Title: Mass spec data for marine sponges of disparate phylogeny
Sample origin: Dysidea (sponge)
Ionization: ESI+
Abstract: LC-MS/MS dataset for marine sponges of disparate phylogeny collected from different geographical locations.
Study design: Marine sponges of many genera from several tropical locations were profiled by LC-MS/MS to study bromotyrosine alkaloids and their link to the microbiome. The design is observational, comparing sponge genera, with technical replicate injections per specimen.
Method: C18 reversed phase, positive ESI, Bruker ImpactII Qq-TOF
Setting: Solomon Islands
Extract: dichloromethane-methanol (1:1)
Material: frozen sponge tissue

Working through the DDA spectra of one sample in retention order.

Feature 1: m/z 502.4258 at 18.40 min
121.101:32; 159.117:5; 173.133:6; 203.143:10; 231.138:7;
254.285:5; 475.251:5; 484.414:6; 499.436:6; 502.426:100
Formula C32H55NO3 ([M+H]+), rings plus double bonds: 6. No structure assigned.
Assigned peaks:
  159.117 = C12H15+
  173.133 = C13H17+
  203.143 = C14H19O+
  231.138 = C15H19O2+
  254.285 = C17H36N+
  484.414 = C32H54NO2+ (loss of H2O)
  502.426 = C32H56NO3+ (precursor)

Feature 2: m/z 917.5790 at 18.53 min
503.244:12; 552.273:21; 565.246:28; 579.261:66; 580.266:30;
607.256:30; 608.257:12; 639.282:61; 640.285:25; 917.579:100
No confident match or formula.

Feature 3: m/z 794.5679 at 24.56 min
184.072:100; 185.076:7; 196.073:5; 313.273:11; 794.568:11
The ion is C45H81NO8P+.
Assigned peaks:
  184.072 = C5H15NO4P+
  196.073 = C6H15NO4P+
  313.273 = C19H37O3+
  794.568 = C45H81NO8P+ (precursor)

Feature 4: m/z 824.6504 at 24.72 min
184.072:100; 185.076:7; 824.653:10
Level 3: PC O-40:4 | C48H90NO7P | [M+H]+. Sum composition; the individual chains are not resolved.
Assigned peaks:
  184.072 = C5H15NO4P+
  824.653 = C48H91NO7P+ (precursor)

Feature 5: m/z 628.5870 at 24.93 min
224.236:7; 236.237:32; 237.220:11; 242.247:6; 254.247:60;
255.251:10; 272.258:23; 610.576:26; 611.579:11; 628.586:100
C38H78NO5+; most likely C38H77NO5 as [M+H]+. No structure assigned.
Assigned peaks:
  236.237 = C16H30N+
  237.220 = C16H29O+
  254.247 = C16H32NO+
  272.258 = C16H34NO2+
  610.576 = C38H76NO4+ (loss of H2O)
  628.586 = C38H78NO5+ (precursor)

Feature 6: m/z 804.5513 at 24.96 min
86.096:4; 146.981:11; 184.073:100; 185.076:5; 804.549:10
Lipid PC 38:7 (C46H78NO8P, [M+H]+); chains and positions are not fixed.
Assigned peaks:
  86.096 = C5H12N+
  184.073 = C5H15NO4P+
  804.549 = C46H79NO8P+ (precursor)

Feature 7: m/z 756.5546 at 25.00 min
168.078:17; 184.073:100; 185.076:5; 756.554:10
Lipid: PC 34:3 (C42H78NO8P, [M+H]+).
Assigned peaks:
  168.078 = C5H15NO3P+
  184.073 = C5H15NO4P+
  756.554 = C42H79NO8P+ (precursor)
